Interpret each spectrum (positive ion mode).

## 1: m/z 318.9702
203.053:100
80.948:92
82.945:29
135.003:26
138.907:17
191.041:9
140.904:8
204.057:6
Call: No annotation. tR 0.3 min.

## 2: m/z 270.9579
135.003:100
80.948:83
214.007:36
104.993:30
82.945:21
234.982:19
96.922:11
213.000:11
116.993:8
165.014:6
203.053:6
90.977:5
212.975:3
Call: No annotation. tR 0.3 min.

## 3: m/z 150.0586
104.053:100 (C4H10NS+)
56.050:93 (C3H6N+)
133.032:77 (C5H9O2S+)
61.011:32 (C2H5S+)
102.055:29 (C4H8NO2+)
150.059:12 (C5H12NO2S+ (precursor))
128.020:12
87.026:9 (C4H7S+)
74.060:8 (C3H8NO+)
100.024:5
74.024:5 (C2H4NO2+)
105.056:4
134.036:4
84.045:4 (C4H6NO+)
57.053:4
86.060:3
Call: Putatively Methionine (C5H11NO2S, [M+H]+): CSCCC(N)C(=O)O. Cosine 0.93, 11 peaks. tR 0.3 min.

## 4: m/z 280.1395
262.129:100 (C11H20NO6+)
150.078:54
216.123:52 (C10H18NO4+)
244.118:49 (C11H18NO5+)
234.982:30
118.087:23 (C5H12NO2+)
72.081:20 (C4H10N+)
234.134:15 (C10H20NO5+)
263.132:14
130.087:13 (C6H12NO2+)
198.113:10 (C10H16NO3+)
127.039:8 (C6H7O3+)
162.050:7
84.081:6 (C5H10N+)
245.122:6
97.029:6 (C5H5O2+)
217.127:6
196.098:5 (C10H14NO3+)
143.058:4
174.969:4
102.092:4
164.030:4
280.139:3 (C11H22NO7+ (precursor))
161.068:3
Call: C11H22NO7+; most likely C11H21NO7 as [M+H]+. No structure assigned. (p = 0.94). tR 0.3 min.
Possible structures for C11H21NO7 [M+H]+ (probability): N-(1-Deoxy-1-fructosyl)valine, CC(C)C(NCC1(O)OC(CO)C(O)C1O)C(=O)O: 0.12 | N-(1-deoxy-fructopyranos-1-yl)-valine betaine, CC(C)C(NCC1(O)OCC(O)C(O)C1O)C(=O)O: 0.10 | CC(C)C(NCC(=O)C(O)C(O)C(O)CO)C(=O)O: 0.07 | something else: 0.71

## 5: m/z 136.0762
91.054:100 (C7H7+)
136.076:84 (C8H10NO+ (precursor))
119.049:64 (C8H7O+)
119.036:10
110.035:9
92.058:7
94.040:6
120.053:6
118.065:4 (C8H8N+)
Call: The ion is C8H10NO+. (p = 1.00). tR 0.3 min.

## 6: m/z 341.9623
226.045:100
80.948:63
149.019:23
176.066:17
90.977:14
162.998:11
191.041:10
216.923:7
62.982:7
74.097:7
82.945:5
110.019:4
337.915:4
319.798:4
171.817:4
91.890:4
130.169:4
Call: Not annotated. tR 0.4 min.

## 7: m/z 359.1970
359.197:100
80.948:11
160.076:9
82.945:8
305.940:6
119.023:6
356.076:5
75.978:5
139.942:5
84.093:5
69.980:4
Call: No confident match or formula. tR 0.4 min.

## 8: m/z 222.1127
222.113:100 (C12H16NO3+ (precursor))
119.049:57 (C8H7O+)
178.123:54 (C11H16NO+)
58.066:53 (C3H8N+)
165.055:30 (C9H9O3+)
93.070:21 (C7H9+)
135.044:17 (C8H7O2+)
145.050:13
91.054:13 (C7H7+)
164.921:12
163.039:12 (C9H7O3+)
121.065:11 (C8H9O+)
96.922:10
164.030:10
179.126:10
61.040:10
155.975:9
200.973:8
164.930:7
175.087:6
79.054:6 (C6H7+)
203.082:5
60.081:5 (C3H10N+)
85.029:5 (C4H5O2+)
137.964:5
120.053:4
59.073:4
156.983:4
205.054:4
157.049:3
113.964:3
90.977:3
152.977:3
130.065:3 (C9H8N+)
142.923:3
138.042:3
Call: The ion is C12H16NO3+. (p = 1.00). tR 0.4 min.

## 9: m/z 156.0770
110.072:100 (C5H8N3+ histidine immonium)
156.077:20 (C6H10N3O2+ (precursor))
125.003:16
106.992:13
95.060:7 (C5H7N2+)
97.008:6
111.075:6
Call: Best structure, with high confidence: histidine, NC(Cc1c[nH]cn1)C(=O)O (C6H9N3O2, [M+H]+). (p = 0.94). tR 0.4 min.
Possible structures for C6H9N3O2 [M+H]+ (probability): histidine, NC(Cc1c[nH]cn1)C(=O)O: 0.94 | something else: 0.06

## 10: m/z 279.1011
150.059:100 (C5H12NO2S+ (piece *NC(CCSC)C(=O)O))
133.032:69 (C5H9O2S+ (piece *C(CCSC)C(=O)O))
104.053:69 (C4H10NS+)
84.045:34 (C4H6NO+)
56.050:22 (C3H6N+)
279.101:17 (C10H19N2O5S+ (precursor))
130.050:15 (C5H8NO3+ (piece *C(=O)CCC(N)C(=O)O))
149.024:13
210.051:12
168.066:12 (C8H10NO3+)
80.948:11
120.081:10
151.062:8
216.069:8 (C9H14NO3S+)
132.066:7
102.055:7 (C4H8NO2+ (piece *CCC(N)C(=O)O))
262.075:6 (C10H16NO5S+)
211.054:6
164.921:5
262.128:5
135.028:4
170.063:4
131.053:4
122.060:4 (C7H8NO+)
91.037:4
86.060:3 (C4H8NO+)
Call: gamma-Glutamylmethionine, C10H18N2O5S, [M+H]+, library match (level 2). SMILES CSCCC(NC(=O)CCC(N)C(=O)O)C(=O)O. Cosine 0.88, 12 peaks. tR 0.5 min.

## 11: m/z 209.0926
94.065:100 (C6H8N+ (piece *c1ccccc1N))
146.060:65 (C9H8NO+)
192.066:56 (C10H10NO3+)
174.055:39 (C10H8NO2+)
136.076:38 (C8H10NO+ (piece *CC(=O)c1ccccc1N))
150.055:32 (C8H8NO2+)
120.045:21 (C7H6NO+ (piece *C(=O)c1ccccc1N))
74.024:13 (C2H4NO2+)
99.008:11 (C4H3O3+)
118.065:10 (C8H8N+)
164.071:9 (C9H10NO2+)
95.069:7
193.070:7
147.064:7
163.087:6 (C9H11N2O+)
80.948:6
129.019:5
137.080:5
132.045:4 (C8H6NO+)
87.044:4
103.039:4
175.059:4
104.050:4 (C7H6N+)
209.093:4 (C10H13N2O3+ (precursor))
Call: Kynurenine, C10H12N2O3, [M+H]+, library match (level 2). SMILES Nc1ccccc1C(=O)CC(N)C(=O)O. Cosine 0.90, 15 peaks. tR 0.5 min.

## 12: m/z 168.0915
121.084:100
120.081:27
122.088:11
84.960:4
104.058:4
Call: No confident match or formula. tR 0.5 min.

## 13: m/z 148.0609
84.045:100 (C4H6NO+)
130.050:47 (C5H8NO3+)
84.081:30
102.055:23 (C4H8NO2+)
103.054:20
130.087:13
107.049:11
79.055:9
148.061:5 (C5H10NO4+ (precursor))
131.054:4
85.048:4
130.967:4
56.050:3
Call: Best structure, with high confidence: glutamic acid, NC(CCC(=O)O)C(=O)O (C5H9NO4, [M+H]+). (p = 0.96). tR 0.5 min.
Possible structures for C5H9NO4 [M+H]+ (probability): glutamic acid, NC(CCC(=O)O)C(=O)O: 0.96 | something else: 0.04

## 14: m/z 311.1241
165.055:100 (C9H9O3+ (piece *C(Cc1ccc(O)cc1)C(=O)O))
136.076:96 (C8H10NO+ tyrosine immonium)
180.088:87
182.082:86 (C9H12NO3+ (piece *NC(Cc1ccc(O)cc1)C(=O)O))
84.045:31 (C4H6NO+)
80.948:21
147.044:20 (C9H7O2+)
123.044:20 (C7H7O2+)
130.050:18 (C5H8NO3+ (piece *C(=O)CCC(N)C(=O)O))
119.049:14 (C8H7O+)
294.098:10 (C14H16NO6+)
248.092:9 (C13H14NO4+)
166.059:9
311.124:9 (C14H19N2O6+ (precursor))
248.901:7
275.927:7
279.047:6
185.905:6
231.047:6
55.022:5
128.921:5
82.945:5
60.923:5
53.971:5
Call: Best structure, with high confidence: Glutamyltyrosine, NC(CCC(=O)NC(Cc1ccc(O)cc1)C(=O)O)C(=O)O (C14H18N2O6, [M+H]+). (p = 0.91). tR 0.6 min.
Possible structures for C14H18N2O6 [M+H]+ (probability): Glutamyltyrosine, NC(CCC(=O)NC(Cc1ccc(O)cc1)C(=O)O)C(=O)O: 0.91 | something else: 0.09

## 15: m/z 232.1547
85.029:100 (C4H5O2+)
232.154:53 (C11H22NO4+ (precursor))
173.081:15 (C8H13O4+)
60.081:11 (C3H10N+)
186.113:8
86.032:8
208.956:7
135.074:4
193.866:4
71.049:4 (C4H7O+)
217.029:4
144.926:4
164.893:3
77.056:3
Call: C11H21NO4, seen as [M+H]+: CAR 4:0. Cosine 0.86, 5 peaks. tR 0.6 min.

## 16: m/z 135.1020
59.050:100 (C3H7O+)
91.054:26
74.024:8
55.935:5
119.049:5
88.039:5
73.065:4 (C4H9O+)
129.011:4
Call: C6H15O3+; most likely C6H14O3 as [M+H]+. No structure assigned. (p = 0.95). tR 0.6 min.

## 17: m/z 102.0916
102.092:100 (C5H12NO+ (precursor))
57.070:49 (C4H9+)
84.081:17 (C5H10N+)
85.065:7 (C5H9O+)
74.097:6 (C4H12N+)
67.055:4 (C5H7+)
58.066:3 (C3H8N+)
57.034:3 (C3H5O+)
73.053:3
60.045:3 (C2H6NO+)
56.965:3
84.960:3
58.074:2
97.008:2
79.018:2
Call: The ion is C5H12NO+. Possibly formed in the source. (p = 1.00). tR 0.7 min.

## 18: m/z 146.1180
100.112:100 (C6H14N+)
84.045:61 (C4H6NO+)
130.050:43
84.081:32 (C5H10N+)
130.087:15 (C6H12NO2+)
102.055:14 (C4H8NO2+)
101.116:10
55.055:4
88.953:4
83.086:3
Call: The ion is C7H16NO2+. Class: Carboxylic acids and derivatives. (p = 1.00). tR 0.7 min.

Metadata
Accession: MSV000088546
